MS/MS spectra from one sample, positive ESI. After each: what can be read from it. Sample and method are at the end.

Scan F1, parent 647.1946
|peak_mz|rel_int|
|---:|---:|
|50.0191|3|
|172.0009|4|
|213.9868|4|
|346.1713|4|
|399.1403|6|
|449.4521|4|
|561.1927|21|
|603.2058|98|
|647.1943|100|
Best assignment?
Ion C29H36NaO15+, likely [M+Na]+ of C29H36O15; structure open. Confidence 0.90. Elutes at 4.4 min.
Possible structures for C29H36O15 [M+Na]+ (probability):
COc1cc(C=CCO)ccc1OC(CO)C(O)c1ccc(OC2OC(COC(=O)CC(=O)O)C(O)C(O)C2O)c(OC)c1 (in silico): 0.15
something else: 0.85
Peak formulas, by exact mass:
647.1943 precursor
603.2058 C28H36NaO13+ (CO2 lost)

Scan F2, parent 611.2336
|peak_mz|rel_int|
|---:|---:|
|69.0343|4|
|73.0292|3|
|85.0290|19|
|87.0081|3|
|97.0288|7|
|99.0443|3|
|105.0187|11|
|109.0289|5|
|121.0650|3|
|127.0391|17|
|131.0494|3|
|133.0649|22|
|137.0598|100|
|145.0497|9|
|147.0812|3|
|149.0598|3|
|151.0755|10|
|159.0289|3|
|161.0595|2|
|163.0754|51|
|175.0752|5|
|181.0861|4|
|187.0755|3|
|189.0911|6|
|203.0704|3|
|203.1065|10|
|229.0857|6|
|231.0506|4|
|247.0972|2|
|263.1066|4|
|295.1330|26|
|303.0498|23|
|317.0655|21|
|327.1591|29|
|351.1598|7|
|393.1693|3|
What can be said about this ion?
Ion C29H39O14+, likely [M+H]+ of C29H38O14; structure open. Confidence 0.97. Elutes at 4.5 min.
Peak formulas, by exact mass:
351.1598 C22H23O4+
327.1591 C20H23O4+
317.0655 C16H13O7+
303.0498 C15H11O7+
295.1330 C19H19O3+
263.1066 C18H15O2+
229.0857 C14H13O3+
203.1065 C13H15O2+
189.0911 C12H13O2+
181.0861 C10H13O3+
175.0752 C11H11O2+
163.0754 C10H11O2+
151.0755 C9H11O2+
145.0497 C6H9O4+
137.0598 C8H9O2+
133.0649 C9H9O+
127.0391 C6H7O3+
109.0289 C6H5O2+
105.0187 C3H5O4+
97.0288 C5H5O2+
85.0290 C4H5O2+

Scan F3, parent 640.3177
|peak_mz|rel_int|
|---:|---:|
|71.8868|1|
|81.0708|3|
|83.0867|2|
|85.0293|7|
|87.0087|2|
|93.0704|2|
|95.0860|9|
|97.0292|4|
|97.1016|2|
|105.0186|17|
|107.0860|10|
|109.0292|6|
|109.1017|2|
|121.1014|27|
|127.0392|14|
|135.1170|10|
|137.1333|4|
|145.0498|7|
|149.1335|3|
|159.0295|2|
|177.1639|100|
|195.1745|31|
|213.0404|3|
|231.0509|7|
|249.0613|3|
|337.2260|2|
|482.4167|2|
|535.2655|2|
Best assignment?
Ion C28H50NO15+, likely [M+NH4]+ of C28H46O15; structure open. Likely class: Prenol lipids. Confidence 0.97. Elutes at 4.2 min.
Peak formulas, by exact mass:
231.0509 C9H11O7+
195.1745 C13H23O+
177.1639 C13H21+
145.0498 C6H9O4+
137.1333 C10H17+
135.1170 C10H15+
127.0392 C6H7O3+
121.1014 C9H13+
109.0292 C6H5O2+
107.0860 C8H11+
105.0186 C3H5O4+
95.0860 C7H11+
85.0293 C4H5O2+

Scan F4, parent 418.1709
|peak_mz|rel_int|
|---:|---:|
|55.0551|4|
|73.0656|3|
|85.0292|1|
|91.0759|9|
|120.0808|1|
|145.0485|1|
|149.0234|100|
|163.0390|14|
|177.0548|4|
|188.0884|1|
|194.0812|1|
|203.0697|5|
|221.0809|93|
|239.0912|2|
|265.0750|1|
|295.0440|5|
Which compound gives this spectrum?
Ion C18H28NO10+, likely [M+NH4]+ of C18H24O10; structure open. Confidence 0.96. Elutes at 4.3 min.
Peak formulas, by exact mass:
221.0809 C12H13O4+
203.0697 C12H11O3+
177.0548 C10H9O3+
163.0390 C9H7O3+
149.0234 C8H5O3+
91.0759 C4H11O2+
55.0551 C4H7+

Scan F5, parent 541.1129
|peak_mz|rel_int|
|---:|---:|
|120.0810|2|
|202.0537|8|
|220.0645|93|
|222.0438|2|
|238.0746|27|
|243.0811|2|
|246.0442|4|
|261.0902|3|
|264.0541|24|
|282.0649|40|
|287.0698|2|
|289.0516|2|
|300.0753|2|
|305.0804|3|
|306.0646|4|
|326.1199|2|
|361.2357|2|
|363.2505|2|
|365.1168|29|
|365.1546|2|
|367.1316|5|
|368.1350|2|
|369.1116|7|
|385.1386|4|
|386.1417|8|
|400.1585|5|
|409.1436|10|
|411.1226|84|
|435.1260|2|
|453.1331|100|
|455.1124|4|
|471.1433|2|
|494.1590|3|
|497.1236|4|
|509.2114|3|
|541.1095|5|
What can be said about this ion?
Unknown. Elutes at 4.6 min.

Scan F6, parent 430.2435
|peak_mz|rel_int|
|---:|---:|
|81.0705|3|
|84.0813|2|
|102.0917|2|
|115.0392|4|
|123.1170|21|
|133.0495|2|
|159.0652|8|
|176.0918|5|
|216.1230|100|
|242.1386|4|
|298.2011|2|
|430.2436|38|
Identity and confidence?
Composition C21H36NO8+; not identified further. Confidence 0.99. Elutes at 4.5 min.
Peak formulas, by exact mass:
430.2436 precursor
216.1230 C10H18NO4+
176.0918 C7H14NO4+
159.0652 C7H11O4+
123.1170 C9H15+
115.0392 C5H7O3+

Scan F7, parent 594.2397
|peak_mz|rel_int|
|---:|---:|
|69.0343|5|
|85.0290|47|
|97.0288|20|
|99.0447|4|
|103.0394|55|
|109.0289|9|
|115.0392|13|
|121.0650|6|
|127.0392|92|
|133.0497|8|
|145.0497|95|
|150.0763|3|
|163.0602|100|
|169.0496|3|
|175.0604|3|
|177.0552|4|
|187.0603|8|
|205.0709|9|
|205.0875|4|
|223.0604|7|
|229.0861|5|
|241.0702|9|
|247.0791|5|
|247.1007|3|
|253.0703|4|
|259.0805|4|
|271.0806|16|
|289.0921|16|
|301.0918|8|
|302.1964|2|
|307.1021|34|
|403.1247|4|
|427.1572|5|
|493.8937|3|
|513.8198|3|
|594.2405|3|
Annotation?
Ion C25H40NO15+, likely [M+NH4]+ of C25H36O15; structure open. Likely class: Saccharolipids. Confidence 0.98. Elutes at 4.1 min.
Peak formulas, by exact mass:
594.2405 precursor
403.1247 C17H23O11+
307.1021 C12H19O9+
301.0918 C13H17O8+
289.0921 C12H17O8+
271.0806 C12H15O7+
241.0702 C11H13O6+
229.0861 C14H13O3+
223.0604 C11H11O5+
205.0709 C8H13O6+
187.0603 C8H11O5+
177.0552 C10H9O3+
163.0602 C6H11O5+
145.0497 C6H9O4+
133.0497 C5H9O4+
127.0392 C6H7O3+
121.0650 C8H9O+
115.0392 C5H7O3+
109.0289 C6H5O2+
103.0394 C4H7O3+
99.0447 C5H7O2+
97.0288 C5H5O2+
85.0290 C4H5O2+
69.0343 C4H5O+

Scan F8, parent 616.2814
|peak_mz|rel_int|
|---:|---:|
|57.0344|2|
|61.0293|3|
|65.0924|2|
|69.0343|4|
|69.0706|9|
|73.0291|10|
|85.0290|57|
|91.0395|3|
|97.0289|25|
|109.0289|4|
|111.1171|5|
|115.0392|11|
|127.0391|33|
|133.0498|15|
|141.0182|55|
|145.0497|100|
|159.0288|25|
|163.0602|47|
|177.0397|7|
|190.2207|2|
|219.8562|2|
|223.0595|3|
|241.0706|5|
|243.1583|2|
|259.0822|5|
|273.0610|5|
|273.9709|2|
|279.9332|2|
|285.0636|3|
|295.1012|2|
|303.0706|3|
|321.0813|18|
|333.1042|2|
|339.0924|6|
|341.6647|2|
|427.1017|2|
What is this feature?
Ion C25H46NO16+, likely [M+NH4]+ of C25H42O16; structure open. Confidence 1.00. Elutes at 4.5 min.
Peak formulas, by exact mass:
339.0924 C12H19O11+
321.0813 C12H17O10+
273.0610 C11H13O8+
259.0822 C11H15O7+
241.0706 C11H13O6+
177.0397 C6H9O6+
163.0602 C6H11O5+
159.0288 C6H7O5+
145.0497 C6H9O4+
141.0182 C6H5O4+
133.0498 C5H9O4+
127.0391 C6H7O3+
115.0392 C5H7O3+
111.1171 C8H15+
97.0289 C5H5O2+
85.0290 C4H5O2+
73.0291 C3H5O2+
69.0706 C5H9+

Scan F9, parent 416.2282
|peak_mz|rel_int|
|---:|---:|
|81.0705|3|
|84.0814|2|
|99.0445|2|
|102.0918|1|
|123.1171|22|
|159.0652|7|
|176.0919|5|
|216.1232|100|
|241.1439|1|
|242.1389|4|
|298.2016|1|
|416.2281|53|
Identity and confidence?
Best ion formula, uncertain: C20H34NO8+. Confidence 0.81. Elutes at 4.0 min.
Peak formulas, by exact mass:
416.2281 precursor
216.1232 C10H18NO4+
176.0919 C7H14NO4+
159.0652 C7H11O4+
123.1171 C9H15+

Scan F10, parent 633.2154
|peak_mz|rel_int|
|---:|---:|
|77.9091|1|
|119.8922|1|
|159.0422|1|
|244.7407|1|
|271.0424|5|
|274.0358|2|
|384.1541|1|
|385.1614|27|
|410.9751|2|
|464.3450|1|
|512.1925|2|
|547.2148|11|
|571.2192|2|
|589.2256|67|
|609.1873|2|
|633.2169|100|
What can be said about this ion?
Ion C29H38NaO14+, likely [M+Na]+ of C29H38O14; structure open. Confidence 0.96. Elutes at 4.5 min.
Peak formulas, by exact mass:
633.2169 precursor
589.2256 C28H38NaO12+ (CO2 lost)
547.2148 C26H36NaO11+ (C3H2O3 lost)
385.1614 C20H26NaO6+
271.0424 C9H12NaO8+

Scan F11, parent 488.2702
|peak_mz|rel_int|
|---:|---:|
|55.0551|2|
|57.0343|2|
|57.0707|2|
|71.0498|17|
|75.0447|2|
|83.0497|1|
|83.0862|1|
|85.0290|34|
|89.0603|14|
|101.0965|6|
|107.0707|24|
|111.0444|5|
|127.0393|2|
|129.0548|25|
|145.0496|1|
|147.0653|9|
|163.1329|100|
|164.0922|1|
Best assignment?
Ion C20H42NO12+, likely [M+NH4]+ of C20H38O12; structure open. Likely class: Organooxygen compounds. Confidence 1.00. Elutes at 4.2 min.
Peak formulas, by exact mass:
163.1329 C8H19O3+
147.0653 C6H11O4+
129.0548 C6H9O3+
111.0444 C6H7O2+
107.0707 C4H11O3+
101.0965 C6H13O+
89.0603 C4H9O2+
85.0290 C4H5O2+
71.0498 C4H7O+

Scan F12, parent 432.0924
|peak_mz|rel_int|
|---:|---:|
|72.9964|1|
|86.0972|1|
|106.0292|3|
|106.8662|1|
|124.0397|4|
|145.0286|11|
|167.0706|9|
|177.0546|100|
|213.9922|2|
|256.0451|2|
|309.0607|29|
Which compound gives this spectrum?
Ion C20H18NO10+; neutral C20H14O10, RDBE 14; structure open. Elutes at 4.2 min.
Peak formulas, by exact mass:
309.0607 C14H13O8+
177.0546 C10H9O3+
167.0706 C9H11O3+
145.0286 C9H5O2+

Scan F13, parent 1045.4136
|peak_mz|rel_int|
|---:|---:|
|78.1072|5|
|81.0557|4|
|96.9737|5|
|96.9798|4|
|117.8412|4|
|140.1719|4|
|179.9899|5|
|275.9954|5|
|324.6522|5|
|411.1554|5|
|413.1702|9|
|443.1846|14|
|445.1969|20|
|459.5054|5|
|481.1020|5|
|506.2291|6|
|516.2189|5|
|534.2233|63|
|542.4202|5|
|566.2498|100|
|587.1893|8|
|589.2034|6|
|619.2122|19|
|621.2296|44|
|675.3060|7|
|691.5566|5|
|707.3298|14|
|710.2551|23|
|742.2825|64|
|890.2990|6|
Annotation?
No annotation. Elutes at 4.7 min.

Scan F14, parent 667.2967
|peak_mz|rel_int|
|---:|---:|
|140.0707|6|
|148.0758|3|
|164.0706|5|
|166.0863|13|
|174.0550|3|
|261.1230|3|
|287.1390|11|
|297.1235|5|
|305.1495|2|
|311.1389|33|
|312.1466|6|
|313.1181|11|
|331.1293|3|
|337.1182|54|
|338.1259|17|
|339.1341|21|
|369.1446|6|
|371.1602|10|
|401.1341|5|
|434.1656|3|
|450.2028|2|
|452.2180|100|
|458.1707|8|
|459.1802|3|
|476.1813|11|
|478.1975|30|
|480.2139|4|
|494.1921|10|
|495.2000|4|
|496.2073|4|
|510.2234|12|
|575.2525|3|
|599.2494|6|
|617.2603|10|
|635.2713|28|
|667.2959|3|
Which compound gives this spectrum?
Ion C34H43N4O10+, likely [M+H]+ of C34H42N4O10; structure open. Likely class: Tetrapyrroles and derivatives. Confidence 0.91. Elutes at 4.7 min.
Possible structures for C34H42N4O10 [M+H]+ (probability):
COC(=O)C1C(=O)c2c([nH]c(CC3NC(=O)C(C)=C3CCO)c2C)C1c1[nH]c(CC2NC(=O)C(C(O)CO)=C2C)c(C)c1CCC(=O)O (in silico): 0.16
something else: 0.84
Peak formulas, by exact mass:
667.2959 precursor
635.2713 C33H39N4O9+ (CH4O lost)
617.2603 C33H37N4O8+ (CH6O2 lost)
599.2494 C33H35N4O7+ (CH8O3 lost)
510.2234 C27H32N3O7+
494.1921 C26H28N3O7+
478.1975 C26H28N3O6+
476.1813 C26H26N3O6+
458.1707 C26H24N3O5+
452.2180 C25H30N3O5+
401.1341 C20H21N2O7+
371.1602 C20H23N2O5+
369.1446 C20H21N2O5+
339.1341 C19H19N2O4+
338.1259 C19H18N2O4+•
337.1182 C19H17N2O4+
313.1181 C17H17N2O4+
311.1389 C18H19N2O3+
297.1235 C17H17N2O3+
287.1390 C16H19N2O3+
166.0863 C9H12NO2+
164.0706 C9H10NO2+
140.0707 C7H10NO2+

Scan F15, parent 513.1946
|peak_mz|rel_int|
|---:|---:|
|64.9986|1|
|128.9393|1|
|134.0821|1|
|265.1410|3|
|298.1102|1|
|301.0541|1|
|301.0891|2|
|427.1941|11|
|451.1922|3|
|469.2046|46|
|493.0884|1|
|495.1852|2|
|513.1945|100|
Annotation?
Ion C22H34NaO12+, likely [M+Na]+ of C22H34O12; structure open. Confidence 0.93. Elutes at 4.2 min.
Peak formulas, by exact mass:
513.1945 precursor
495.1852 C22H32NaO11+ (H2O lost)
469.2046 C21H34NaO10+ (CO2 lost)
427.1941 C19H32NaO9+ (C3H2O3 lost)
301.0891 C11H18NaO8+
265.1410 C13H22NaO4+

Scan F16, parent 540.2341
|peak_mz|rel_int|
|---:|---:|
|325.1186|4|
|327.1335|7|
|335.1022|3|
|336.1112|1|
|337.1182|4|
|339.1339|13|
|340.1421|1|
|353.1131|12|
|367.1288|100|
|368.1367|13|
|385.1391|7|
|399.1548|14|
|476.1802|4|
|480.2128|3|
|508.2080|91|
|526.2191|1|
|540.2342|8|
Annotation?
Composition C28H34N3O8+; not identified further. Confidence 0.95. Elutes at 4.7 min.
Peak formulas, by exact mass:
540.2342 precursor
508.2080 C27H30N3O7+ (CH4O lost)
399.1548 C21H23N2O6+
385.1391 C20H21N2O6+
368.1367 C20H20N2O5+•
367.1288 C20H19N2O5+
353.1131 C19H17N2O5+
339.1339 C19H19N2O4+
337.1182 C19H17N2O4+
327.1335 C18H19N2O4+

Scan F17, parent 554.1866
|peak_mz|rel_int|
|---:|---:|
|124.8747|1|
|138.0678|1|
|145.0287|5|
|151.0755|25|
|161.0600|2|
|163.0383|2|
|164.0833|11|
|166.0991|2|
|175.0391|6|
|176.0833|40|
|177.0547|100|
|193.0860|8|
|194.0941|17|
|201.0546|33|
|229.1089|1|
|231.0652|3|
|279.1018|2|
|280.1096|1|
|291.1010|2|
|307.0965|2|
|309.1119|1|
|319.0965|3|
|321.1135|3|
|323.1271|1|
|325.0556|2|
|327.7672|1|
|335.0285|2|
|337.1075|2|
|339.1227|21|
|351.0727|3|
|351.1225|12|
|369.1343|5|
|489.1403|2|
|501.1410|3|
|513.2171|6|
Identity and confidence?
Ion C25H32NO13+, likely [M+NH4]+ of C25H28O13; structure open. Confidence 0.96. Elutes at 4.6 min.
Peak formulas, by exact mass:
369.1343 C21H21O6+
339.1227 C20H19O5+
201.0546 C12H9O3+
194.0941 C11H14O3+•
193.0860 C11H13O3+
177.0547 C10H9O3+
176.0833 C11H12O2+•
175.0391 C10H7O3+
164.0833 C10H12O2+•
151.0755 C9H11O2+
145.0287 C9H5O2+

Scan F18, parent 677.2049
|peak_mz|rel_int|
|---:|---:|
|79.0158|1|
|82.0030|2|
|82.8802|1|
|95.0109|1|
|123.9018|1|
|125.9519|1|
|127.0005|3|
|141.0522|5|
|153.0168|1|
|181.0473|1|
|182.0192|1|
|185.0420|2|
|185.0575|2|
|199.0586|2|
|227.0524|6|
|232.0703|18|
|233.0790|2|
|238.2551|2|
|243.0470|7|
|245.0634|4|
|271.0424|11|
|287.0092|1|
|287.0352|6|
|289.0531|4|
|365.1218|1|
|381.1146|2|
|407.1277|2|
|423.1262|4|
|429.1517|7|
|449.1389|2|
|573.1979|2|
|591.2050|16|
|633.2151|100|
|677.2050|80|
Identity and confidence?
Ion C30H38NaO16+, likely [M+Na]+ of C30H38O16; structure open. Confidence 0.96. Elutes at 4.6 min.
Peak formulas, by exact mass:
677.2050 precursor
633.2151 C29H38NaO14+ (CO2 lost)
591.2050 C27H36NaO13+ (C3H2O3 lost)
429.1517 C21H26NaO8+
289.0531 C9H14NaO9+
271.0424 C9H12NaO8+
243.0470 C8H12NaO7+
232.0703 C11H13NaO4+•
227.0524 C8H12NaO6+
141.0522 C5H10NaO3+

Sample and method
Source given for the study: Viridiplantae
Acquired on: Orbitrap Fusion
Setting: botanical garden, adult live plants
Project: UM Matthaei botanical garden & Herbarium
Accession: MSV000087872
